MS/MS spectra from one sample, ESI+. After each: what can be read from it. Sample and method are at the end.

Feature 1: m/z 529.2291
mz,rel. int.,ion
86.089,3.8,
102.050,8.0,
110.067,5.6,
120.077,100.0,C3H10N3O2+
121.082,2.5,
129.098,3.5,
130.057,2.4,
132.077,2.3,
157.129,3.2,
166.082,24.8,C4H12N3O4+
167.087,2.4,
171.068,2.3,
171.089,2.4,
186.091,6.4,C12H12NO+
189.083,3.3,
199.071,4.1,C8H11N2O4+
201.117,2.8,
207.111,5.7,C11H15N2O2+
209.098,3.0,
217.081,4.2,C8H13N2O5+
235.108,3.9,
240.144,2.8,
249.122,45.2,C13H17N2O3+
250.123,5.1,
253.116,18.9,C12H17N2O4+
254.126,3.3,
263.096,7.1,C8H15N4O6+
267.109,2.4,
268.137,4.2,
277.117,11.0,C14H17N2O4+
278.119,2.9,
318.145,2.3,
346.160,2.8,
364.146,4.7,
380.150,2.7,
381.206,2.4,
Annotation: C26H33N4O8+; most likely C26H32N4O8 as [M+H]+. No structure assigned. Class: Polypeptides. Retention 3.4 min.
Structure candidates for C26H32N4O8 [M+H]+, most likely first: NC(Cc1ccccc1)C(=O)NC(CCC(=O)O)C(=O)NC(CO)C(=O)NC(Cc1ccccc1)C(=O)O (in silico) 0.22; not listed 0.78

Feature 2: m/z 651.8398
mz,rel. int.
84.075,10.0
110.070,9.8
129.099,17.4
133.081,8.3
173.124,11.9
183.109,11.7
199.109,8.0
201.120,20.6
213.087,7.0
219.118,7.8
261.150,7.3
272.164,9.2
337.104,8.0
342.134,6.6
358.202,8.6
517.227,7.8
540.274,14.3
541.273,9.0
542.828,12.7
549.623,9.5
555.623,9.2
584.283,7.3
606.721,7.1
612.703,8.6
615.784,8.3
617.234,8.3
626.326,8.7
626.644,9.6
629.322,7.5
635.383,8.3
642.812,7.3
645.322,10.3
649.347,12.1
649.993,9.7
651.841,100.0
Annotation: Not annotated. Retention 3.5 min.

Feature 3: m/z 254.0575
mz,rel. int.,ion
92.044,31.3,
92.061,7.4,
93.052,41.3,
94.044,6.3,
99.081,5.1,
103.049,6.9,C3H7N2O2+
108.040,100.0,
109.045,6.2,
110.056,7.9,
134.065,5.3,
140.982,6.9,
147.075,15.3,
153.054,8.6,C8H9O3+
155.074,5.1,
159.012,6.1,C6H7O3S+ (loss of C4H5N3)
160.083,15.9,
161.004,6.1,
172.951,6.9,
190.958,6.0,
Annotation: C10H12N3O3S+; most likely C10H11N3O3S as [M+H]+. No structure assigned. Retention 3.7 min.

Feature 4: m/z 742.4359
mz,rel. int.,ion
136.071,5.5,C3H10N3O3+
183.144,28.5,
187.149,7.4,C14H19+
200.097,6.0,
211.142,66.4,
212.154,5.3,
215.099,6.8,C4H15N4O6+
259.095,5.2,
279.128,7.6,C9H19N4O6+
282.218,9.3,
284.133,5.2,
300.182,6.3,
310.210,84.0,
311.214,23.4,
312.153,36.1,
313.162,10.7,
318.207,5.2,C19H28NO3+
338.204,5.1,
395.298,8.0,
397.240,10.2,
407.224,6.4,
423.295,28.6,
424.300,7.2,
425.237,100.0,
426.240,15.5,
496.314,9.8,
497.329,6.0,
508.654,5.1,
524.307,74.2,
525.312,23.8,
528.337,69.2,
529.339,20.9,
599.156,5.3,
629.318,8.2,C27H45N6O11+
637.391,29.1,C31H53N6O8+
638.392,11.9,
Annotation: C34H60N7O11+; most likely C34H59N7O11 as [M+H]+. No structure assigned. Retention 3.7 min.

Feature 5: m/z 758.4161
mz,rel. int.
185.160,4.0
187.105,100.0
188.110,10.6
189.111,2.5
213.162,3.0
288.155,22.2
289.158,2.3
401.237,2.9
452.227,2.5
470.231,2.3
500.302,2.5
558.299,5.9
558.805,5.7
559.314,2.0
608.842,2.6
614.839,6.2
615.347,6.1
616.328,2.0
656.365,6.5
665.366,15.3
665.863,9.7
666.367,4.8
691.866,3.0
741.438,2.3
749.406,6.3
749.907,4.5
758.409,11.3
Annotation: Not annotated. Retention 3.7 min.

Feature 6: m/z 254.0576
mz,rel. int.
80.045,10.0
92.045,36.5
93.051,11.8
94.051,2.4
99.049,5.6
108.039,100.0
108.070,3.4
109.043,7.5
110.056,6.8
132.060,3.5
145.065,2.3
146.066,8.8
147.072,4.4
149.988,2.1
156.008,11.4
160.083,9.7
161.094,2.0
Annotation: C10H12N3O3S+; most likely C10H11N3O3S as [M+H]+. No structure assigned. Retention 3.7 min.

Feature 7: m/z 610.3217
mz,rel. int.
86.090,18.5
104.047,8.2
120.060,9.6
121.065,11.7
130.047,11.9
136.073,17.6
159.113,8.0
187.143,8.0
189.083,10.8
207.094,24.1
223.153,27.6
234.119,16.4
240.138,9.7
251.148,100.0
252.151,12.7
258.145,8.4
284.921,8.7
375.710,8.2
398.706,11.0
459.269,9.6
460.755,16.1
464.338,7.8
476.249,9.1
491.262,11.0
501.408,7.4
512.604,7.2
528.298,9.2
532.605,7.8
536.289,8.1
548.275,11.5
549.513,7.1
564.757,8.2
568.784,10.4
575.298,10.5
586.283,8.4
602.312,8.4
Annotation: Unknown. Retention 4.3 min.

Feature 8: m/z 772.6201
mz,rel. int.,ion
98.977,13.6,
102.048,8.7,
110.069,11.5,
120.967,10.7,C2H2O4P+
127.119,8.4,
184.071,100.0,
185.069,9.9,
212.124,11.6,
227.105,9.0,
327.670,9.1,
329.172,9.1,
341.304,9.4,C21H41O3+
353.179,11.1,
362.123,10.3,
373.195,9.3,
382.209,9.4,
384.173,9.7,
431.177,9.5,
437.194,37.7,
438.201,26.8,
451.286,10.1,
453.167,11.0,
469.253,9.3,
480.232,9.2,
498.319,8.5,
506.267,9.4,
551.656,8.4,
567.071,11.7,
599.507,9.2,
623.298,9.2,
627.620,11.6,
631.569,9.5,C41H75O4+
659.307,9.6,
729.066,8.6,
735.914,8.6,
737.474,8.7,
Annotation: Lipid: PC O-36:2 (C44H86NO7P, [M+H]+). Retention 6.0 min.

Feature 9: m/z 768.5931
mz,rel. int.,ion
84.039,10.3,
113.070,8.8,
129.102,9.6,
136.007,11.7,
142.125,8.2,
184.073,100.0,
187.146,14.6,C14H19+
209.099,8.8,
215.146,9.0,
223.152,11.6,
271.012,8.6,
331.165,10.0,C16H28O5P+
354.176,10.5,
379.240,8.4,
386.213,8.6,
412.940,9.9,
434.221,23.3,
437.194,83.0,
439.201,22.8,
439.771,9.5,
442.504,9.8,
452.165,10.6,
453.168,25.5,
463.547,10.7,
464.767,10.6,
483.788,10.3,
501.587,9.1,
506.980,9.9,
550.558,9.4,
595.086,13.8,
609.556,9.7,
628.531,10.5,C40H70NO4+
631.574,10.7,C38H80O4P+
661.027,14.7,
672.853,9.9,
720.348,8.3,
Annotation: ether phosphatidylcholine; PC O-36:4; C44H82NO7P; [M+H]+. Retention 6.0 min.

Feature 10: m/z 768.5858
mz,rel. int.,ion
84.077,10.0,
159.090,8.8,
184.071,100.0,
185.078,9.8,
201.118,8.8,
216.090,7.8,
221.111,7.0,
237.127,7.5,
239.169,8.6,
251.104,8.1,
284.157,6.9,
306.036,10.6,
309.156,8.5,
393.074,8.8,
406.201,7.0,
412.874,8.0,
427.723,7.6,
438.209,10.8,
450.245,10.3,
452.742,9.8,
455.679,8.8,
470.294,7.5,
487.256,7.7,
500.002,8.6,
506.274,9.3,
511.843,7.7,
512.202,7.4,
519.757,10.7,
540.230,9.4,
555.797,10.3,
590.414,9.6,C31H61NO7P+
627.540,9.8,
629.556,14.3,
645.524,8.1,C37H74O6P+
706.089,8.3,
733.649,10.3,
Annotation: Lipid: PC O-36:4 (C44H82NO7P, [M+H]+). Retention 6.2 min.

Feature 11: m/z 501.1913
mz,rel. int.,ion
107.080,12.9,
121.060,55.6,
133.061,8.7,
135.075,7.9,
139.051,9.9,
147.077,9.6,
151.087,12.9,
159.077,7.5,
171.077,45.2,
179.084,59.3,C14H11+
185.055,15.0,C10H8F3+
205.065,42.3,
209.096,6.9,
221.095,11.4,
223.111,7.6,
233.092,8.2,
235.111,9.5,
237.126,7.5,
245.090,11.2,
247.147,11.6,
249.127,12.9,
250.133,8.0,
251.140,27.9,
260.118,15.5,
261.124,18.8,
265.155,67.7,
266.158,7.1,
275.142,100.0,
276.147,38.8,
293.152,61.4,
294.154,16.8,
295.149,45.5,
296.155,11.4,
313.159,40.2,
324.159,8.6,
361.139,12.6,
Annotation: Level 2: Fluticasone propionate | C25H31F3O5S | [M+H]+ | CCC(=O)OC1(C(=O)SCF)C(C)CC2C3CC(F)C4=CC(=O)C=CC4(C)C3(F)C(O)CC21C Isomers are not excluded. Compound class: Lipids and lipid-like molecules / Steroids and steroid derivatives. Retention 6.5 min.

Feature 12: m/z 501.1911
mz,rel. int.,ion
107.081,13.3,
121.061,51.9,
135.076,15.4,
139.052,10.9,
145.060,8.8,
147.076,8.4,
151.088,10.4,
159.077,14.4,
171.077,30.9,
173.094,11.3,
179.084,51.7,C14H11+
185.055,18.5,C10H8F3+
185.093,8.4,
205.064,52.1,
205.100,9.9,
209.094,10.9,C15H13O+
221.094,9.3,C16H13O+
223.110,13.3,C16H15O+
237.123,8.7,
245.095,11.1,
247.146,16.3,
249.126,10.8,
251.140,21.3,C18H19O+
257.129,9.6,
260.118,33.1,
261.124,16.9,
265.157,65.3,C19H21O+
266.160,14.5,
275.141,100.0,
276.146,41.6,
293.152,65.8,
294.157,17.9,
295.149,38.7,
296.153,21.9,
313.158,29.8,
361.147,9.1,
Annotation: C25H31F3O5S, seen as [M+H]+. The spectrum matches Fluticasone propionate, CCC(=O)OC1(C(=O)SCF)C(C)CC2C3CC(F)C4=CC(=O)C=CC4(C)C3(F)C(O)CC21C (MSI level 2). No standard was run, so an isomer is possible. Retention 6.6 min.

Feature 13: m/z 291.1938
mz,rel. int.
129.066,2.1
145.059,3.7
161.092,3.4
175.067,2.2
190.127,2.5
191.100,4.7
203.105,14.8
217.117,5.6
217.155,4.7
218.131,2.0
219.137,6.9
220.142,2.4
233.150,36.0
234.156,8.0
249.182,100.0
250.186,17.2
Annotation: No annotation. Retention 6.6 min.

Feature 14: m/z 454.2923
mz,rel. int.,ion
81.068,2.7,
98.981,5.5,
109.121,2.1,
111.114,3.0,
129.119,2.1,
132.083,2.9,
136.927,3.8,
137.126,2.2,
149.052,2.2,
150.101,2.2,
155.010,9.9,C3H8O5P+
163.107,4.9,
164.111,2.9,
165.161,2.2,
170.077,2.0,
190.963,4.6,
206.962,3.3,
211.967,2.5,
226.053,2.5,
239.235,5.9,C16H31O+
247.958,2.5,
258.989,2.1,
275.254,4.0,
282.279,35.7,C18H36NO+
283.281,7.2,
298.983,2.0,
308.985,2.7,
313.273,100.0,C19H37O3+
314.273,16.5,
315.314,2.5,
323.165,2.4,
337.184,2.4,
390.189,2.4,
447.288,2.0,
451.208,2.3,
Annotation: LPE 16:0, C21H44NO7P, [M+H]+; lysophosphatidylethanolamine by its class-specific fragments. Retention 6.6 min.

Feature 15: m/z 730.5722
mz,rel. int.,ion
91.049,4.0,
95.079,7.8,
121.100,6.2,C9H13+
122.103,6.4,
125.101,4.7,
141.126,4.0,C9H17O+
149.130,5.9,
184.071,41.1,
209.077,4.3,
254.147,4.2,
265.254,8.3,C18H33O+
269.085,4.6,
293.167,5.7,
302.215,4.1,
306.284,4.1,
307.292,8.3,
313.271,5.5,C19H37O3+
337.271,20.9,C21H37O3+
339.289,100.0,C21H39O3+
340.291,24.9,
350.213,5.4,
356.944,4.7,
390.285,5.6,
392.290,14.9,C20H43NO4P+
408.245,4.1,
438.291,5.7,
439.244,4.6,
444.179,5.3,
464.317,4.4,
492.339,4.3,
523.237,4.0,
549.222,4.0,
589.562,6.0,C36H78O3P+
590.556,7.5,
591.560,6.9,
633.892,4.7,
Annotation: Composition C41H81NO7P+; not identified further. Class: Glycerophospholipids. Retention 6.8 min.

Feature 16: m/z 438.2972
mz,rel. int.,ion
84.078,3.0,
98.981,2.4,
155.010,7.2,C3H8O5P+
266.282,100.0,C18H36N+
267.286,22.1,
268.290,2.1,
284.294,22.3,C18H38NO+
285.297,5.6,
364.260,6.3,C18H39NO4P+ (loss of C3H6O2)
420.288,2.8,
438.296,4.1,C21H45NO6P+ (precursor)
Annotation: C21H44NO6P, seen as [M+H]+: LPE O-16:1. Belongs to ether lysophosphatidylethanolamine. Retention 6.8 min.

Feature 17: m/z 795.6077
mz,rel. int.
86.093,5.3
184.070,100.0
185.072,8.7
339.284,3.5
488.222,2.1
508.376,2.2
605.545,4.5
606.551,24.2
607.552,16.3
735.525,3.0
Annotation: No annotation. Retention 7.3 min.

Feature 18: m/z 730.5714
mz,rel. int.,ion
135.114,5.6,
137.126,3.7,
149.125,3.5,
151.143,4.0,
159.063,3.3,
169.192,3.2,
178.089,3.2,
184.070,51.0,
247.244,6.9,C18H31+
265.253,4.0,
291.299,3.6,
305.279,3.4,
307.295,4.9,
309.287,3.2,
337.274,29.1,C21H37O3+
338.276,5.7,
339.221,3.2,
339.288,100.0,C21H39O3+
340.293,12.3,
341.306,4.9,C21H41O3+
367.317,4.7,C23H43O3+
390.275,7.5,
392.297,12.2,
407.269,3.7,
424.761,4.4,
447.240,3.4,
467.325,4.0,
468.843,3.4,
529.955,3.4,
571.543,3.7,
587.538,3.4,
589.550,9.9,C39H73O3+
648.764,3.4,
727.460,13.2,
727.860,3.8,
728.469,11.3,
Annotation: Composition C41H81NO7P+; not identified further. Class: Glycerophospholipids. Retention 7.3 min.

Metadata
Organism or sample type: Homo sapiens
Instrument: maXis
Study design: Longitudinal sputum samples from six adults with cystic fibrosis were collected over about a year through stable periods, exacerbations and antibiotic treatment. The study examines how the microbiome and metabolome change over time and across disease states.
Sample metadata: extract: ethyl acetate and methanol; clinical group: cystic fibrosis; material: sputum; method: Bruker maXis Impact II, C18 reversed-phase LC-MS/MS
Title: Longitudinal CF Sputum Samples
